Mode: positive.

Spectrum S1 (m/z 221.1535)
* (81.0704 233) "C6H9+ (loss of C8H12O2)"
* (85.0653 292) "C5H9O+ (loss of C9H12O)"
* (91.0546 216) "C7H7+ (loss of C7H14O2)"
* (93.0703 253) "C7H9+ (loss of C7H12O2)"
* (95.0859 325) "C7H11+ (loss of C7H10O2)"
* (105.0701 426) "C8H9+ (loss of C6H12O2)"
* (107.0858 218) "C8H11+ (loss of C6H10O2)"
* (109.1014 173) "C8H13+ (loss of C6H8O2)"
* (119.0856 438) "C9H11+ (loss of C5H10O2)"
* (121.1013 172)
* (133.0646 140) "C9H9O+ (loss of C5H12O)"
* (133.1012 222) "C10H13+ (loss of C4H8O2)"
* (147.0802 248) "C10H11O+ (loss of C4H10O)"
* (147.1166 181) "C11H15+ (loss of C3H6O2)"
* (159.1167 195) "C12H15+ (loss of C2H6O2)"
* (161.1323 999) "C12H17+ (loss of C2H4O2)"
* (162.1357 133)
* (163.1480 152) "C12H19+ (loss of C2H2O2)"
* (165.0909 121) "C10H13O2+ (loss of C4H8)"
* (175.1479 189) "C13H19+ (loss of CH2O2)"
* (203.1429 311) "C14H19O+ (loss of H2O)"
* (221.1533 426) "C14H21O2+ (precursor)"
Ion formula C14H21O2+; adduct and structure open. Observed at 4.6 min.

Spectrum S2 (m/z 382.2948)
* (86.0969 530) "C5H12N+"
* (132.1019 999) "C6H14NO2+"
* (133.1054 61)
* (196.1329 112) "C11H18NO2+ (loss of C11H22O2)"
Ion formula C22H40NO4+; adduct and structure open. Class: Carboxylic acids and derivatives. Observed at 4.7 min.

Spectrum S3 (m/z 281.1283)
* (81.0704 35)
* (91.0546 23) "C7H7+ (loss of C10H10N2O2)"
* (95.0860 24)
* (105.0701 41)
* (120.0445 533) "C7H6NO+ (loss of C10H11NO)"
* (121.0480 37)
* (134.0963 284) "C9H12N+ (loss of C8H5NO2)"
* (135.1001 23)
* (148.0391 51) "C8H6NO2+ (loss of C9H11N)"
* (160.0756 38) "C10H10NO+ (loss of C7H7NO)"
* (281.1280 999) "C17H17N2O2+ (precursor)"
Formula C17H16N2O2, ion [M+H]+. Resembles cyclopeptine (CN1C(=O)c2ccccc2NC(=O)C1Cc1ccccc1) but not peak for peak; possibly an isomer. Belongs to Organoheterocyclic compounds / Benzodiazepines. Observed at 4.8 min.

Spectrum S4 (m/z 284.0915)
* (86.0968 50)
* (99.0807 45)
* (105.0338 368) "C7H5O+ (loss of C9H9NO3)"
* (116.1072 46)
* (120.0446 97) "C7H6NO+ (loss of C9H8O3)"
* (121.0479 66)
* (132.1019 66)
* (134.0964 130)
* (135.0999 43)
* (144.1018 145)
* (146.0235 197)
* (224.0703 999) "C14H10NO2+ (loss of C2H4O2)"
* (225.0735 148)
* (238.0856 58)
* (282.1318 222)
Likely formula C16H13NO4 ([M+H]+, ion C16H14NO4+). Observed at 4.9 min.

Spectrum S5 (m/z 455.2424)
* (219.0648 49) "C12H11O4+"
* (231.0648 999) "C13H11O4+"
* (232.0681 129)
* (243.1739 106) "C17H23O+"
* (455.2415 46) "C27H35O6+ (precursor)"
Ion formula C27H35O6+; adduct and structure open. Class: Naphthopyrans. Observed at 5.0 min.

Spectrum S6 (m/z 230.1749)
* (58.0659 94) "C3H8N+ (loss of C9H16O3)"
* (86.0969 420) "C5H12N+ (loss of C7H12O3)"
* (114.0915 999) "C6H12NO+ (loss of C6H12O2)"
* (115.0948 67)
* (132.1018 86) "C6H14NO2+ (loss of C6H10O)"
* (135.0439 97)
* (142.0861 137) "C7H12NO2+ (loss of C5H12O)"
* (158.0809 69) "C7H12NO3+ (loss of C5H12)"
* (202.1798 187) "C11H24NO2+ (loss of CO)"
Likely formula C12H23NO3 ([M+H]+, ion C12H24NO3+). Class: Carboxylic acids and derivatives. Observed at 5.1 min.

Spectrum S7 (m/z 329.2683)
* (57.0707 301) "C4H9+"
* (69.0706 845) "C5H9+"
* (81.0704 394) "C6H9+"
* (83.0861 655) "C6H11+"
* (93.0703 306) "C7H9+"
* (95.0860 719) "C7H11+"
* (97.1015 355) "C7H13+"
* (107.0857 437) "C8H11+"
* (109.1014 999) "C8H13+"
* (111.0443 342) "C6H7O2+"
* (111.1169 315) "C8H15+"
* (121.1013 430)
* (123.1168 472) "C9H15+"
* (125.1325 354) "C9H17+"
* (129.0546 438) "C6H9O3+"
* (135.1167 559)
* (137.1325 321) "C10H17+ (loss of C9H20O4)"
* (149.1324 463) "C11H17+ (loss of C8H20O4)"
* (153.0909 299) "C9H13O2+ (loss of C10H24O2)"
* (167.1066 362) "C10H15O2+ (loss of C9H22O2)"
* (195.1378 549)
* (233.2260 770) "C17H29+ (loss of C2H8O4)"
Likely formula C19H36O4 ([M+H]+, ion C19H37O4+). Observed at 5.1 min.

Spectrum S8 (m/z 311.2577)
* (57.0707 378) "C4H9+"
* (69.0706 699) "C5H9+"
* (71.0862 337) "C5H11+"
* (81.0704 524) "C6H9+"
* (83.0860 477) "C6H11+"
* (95.0859 648) "C7H11+"
* (97.1015 307) "C7H13+"
* (107.0858 505) "C8H11+"
* (109.1014 999) "C8H13+"
* (111.1171 309) "C8H15+"
* (121.1014 404)
* (123.1169 422) "C9H15+ (loss of C10H20O3)"
* (129.0545 257) "C6H9O3+ (loss of C13H26)"
* (135.1167 662)
* (137.1324 274) "C10H17+ (loss of C9H18O3)"
* (149.1323 464) "C11H17+ (loss of C8H18O3)"
* (153.0908 335) "C9H13O2+ (loss of C10H22O)"
* (167.1065 328) "C10H15O2+ (loss of C9H20O)"
* (177.1272 274)
* (195.1376 563) "C12H19O2+ (loss of C7H16O)"
* (207.2104 434) "C15H27+ (loss of C4H8O3)"
* (233.2260 703) "C17H29+ (loss of C2H6O3)"
Ion formula C19H35O3+; adduct and structure open. Observed at 5.1 min.

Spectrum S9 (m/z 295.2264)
* (67.0549 873) "C5H7+"
* (69.0706 505) "C5H9+"
* (71.0862 413) "C5H11+"
* (79.0548 280) "C6H7+"
* (81.0704 999) "C6H9+"
* (83.0861 369) "C6H11+"
* (93.0703 515) "C7H9+"
* (95.0859 774) "C7H11+"
* (97.1015 404) "C7H13+ (loss of C11H18O3)"
* (99.0807 371) "C6H11O+ (loss of C12H20O2)"
* (107.0858 624) "C8H11+ (loss of C10H20O3)"
* (109.1014 742) "C8H13+ (loss of C10H18O3)"
* (119.0856 260) "C9H11+ (loss of C9H20O3)"
* (121.1012 526)
* (123.1168 320) "C9H15+ (loss of C9H16O3)"
* (125.0961 366) "C8H13O+ (loss of C10H18O2)"
* (133.1011 308) "C10H13+ (loss of C8H18O3)"
* (135.1167 508)
* (147.1167 282) "C11H15+ (loss of C7H16O3)"
* (149.1322 305) "C11H17+ (loss of C7H14O3)"
* (151.1114 390) "C10H15O+ (loss of C8H16O2)"
* (277.2157 625) "C18H29O2+ (loss of H2O)"
Ion formula C18H31O3+; adduct and structure open. Observed at 5.1 min.

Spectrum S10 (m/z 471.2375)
* (133.1012 50) "C10H13+"
* (135.0438 133) "C8H7O2+"
* (187.1478 77) "C14H19+"
* (217.1583 53) "C15H21O+"
* (231.0649 999) "C13H11O4+"
* (232.0683 129)
* (241.1582 54) "C17H21O+"
* (269.0804 105) "C16H13O4+"
* (417.2054 151) "C27H29O4+ (loss of 3 H2O)"
* (418.2084 47)
* (435.2160 392) "C27H31O5+ (loss of 2 H2O)"
* (436.2196 112)
Likely formula C27H34O7 ([M+H]+, ion C27H35O7+). Class: Naphthopyrans. Observed at 5.1 min.
Candidates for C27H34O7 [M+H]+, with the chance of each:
Arigsugacin I, COc1ccc(-c2cc3c(c(=O)o2)CC2(O)C(C)(CCC4(O)C(C)(C)C(O)CCC24C)O3)cc1, p=0.06
COc1ccc(-c2cc3c(c(=O)o2)C(O)C2C(C)(CCC4(O)C(C)(C)C(O)CCC24C)O3)cc1 (in silico), p=0.04
none of these, p=0.90

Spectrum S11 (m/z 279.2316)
* (67.0549 548) "C5H7+"
* (71.0862 346) "C5H11+"
* (81.0704 959) "C6H9+ (loss of C12H22O2)"
* (83.0860 156) "C6H11+ (loss of C12H20O2)"
* (85.1017 469) "C6H13+ (loss of C12H18O2)"
* (91.0546 167) "C7H7+ (loss of C11H24O2)"
* (95.0859 999) "C7H11+ (loss of C11H20O2)"
* (99.0808 470) "C6H11O+ (loss of C12H20O)"
* (107.0857 182) "C8H11+ (loss of C10H20O2)"
* (109.1014 439) "C8H13+ (loss of C10H18O2)"
* (113.0963 721) "C7H13O+ (loss of C11H18O)"
* (120.0445 989)
* (121.1012 197)
* (123.1169 310) "C9H15+ (loss of C9H16O2)"
* (133.1011 274) "C10H13+ (loss of C8H18O2)"
* (134.0962 464)
* (135.1167 153)
* (137.1323 254) "C10H17+ (loss of C8H14O2)"
* (147.1165 279) "C11H15+ (loss of C7H16O2)"
* (149.1326 171) "C11H17+ (loss of C7H14O2)"
* (261.2212 163) "C18H29O+ (loss of H2O)"
* (279.2314 706) "C18H31O2+ (precursor)"
Ion formula C18H31O2+; adduct and structure open. Observed at 5.2 min.

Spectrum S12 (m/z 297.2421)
* (67.0549 376) "C5H7+"
* (69.0706 168) "C5H9+"
* (71.0862 832) "C5H11+"
* (81.0704 716) "C6H9+"
* (83.0861 175) "C6H11+"
* (85.1017 407) "C6H13+"
* (93.0704 172) "C7H9+"
* (95.0859 631) "C7H11+"
* (99.0807 999) "C6H11O+ (loss of C12H22O2)"
* (107.0857 221) "C8H11+ (loss of C10H22O3)"
* (109.1014 293) "C8H13+ (loss of C10H20O3)"
* (113.0962 616) "C7H13O+ (loss of C11H20O2)"
* (121.1013 224)
* (123.1168 178) "C9H15+ (loss of C9H18O3)"
* (133.1013 235) "C10H13+ (loss of C8H20O3)"
* (135.1168 174)
* (137.1324 154) "C10H17+ (loss of C8H16O3)"
* (147.1165 405) "C11H15+ (loss of C7H18O3)"
* (149.1324 180) "C11H17+ (loss of C7H16O3)"
* (163.1479 175) "C12H19+ (loss of C6H14O3)"
* (165.1272 184) "C11H17O+ (loss of C7H16O2)"
* (279.2310 395)
Ion formula C18H33O3+; adduct and structure open. Observed at 5.2 min.

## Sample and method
Listed for the study as a whole: Alternaria sp. CIGOM4, Penicillium echinulatum CONTIG4, Biatriospora sp. CIGOM2, Penicillium sp. CIGOM10
MS platform: Q Exactive Plus
Study design: Fungal strains from deep-sea sediments of the Gulf of Mexico were grown on rice medium under different temperature and light conditions (OSMAC) to explore chemical diversity and antimicrobial potential. Extracts were profiled by LC-MS/MS and molecular networking.
Extract: methanol-chloroform 1:1, defatted with hexane
Material: fungal solid rice culture extract
Title: SELECTED DEEP SEA SEDIMENT FUNGI CIGOM 20211012
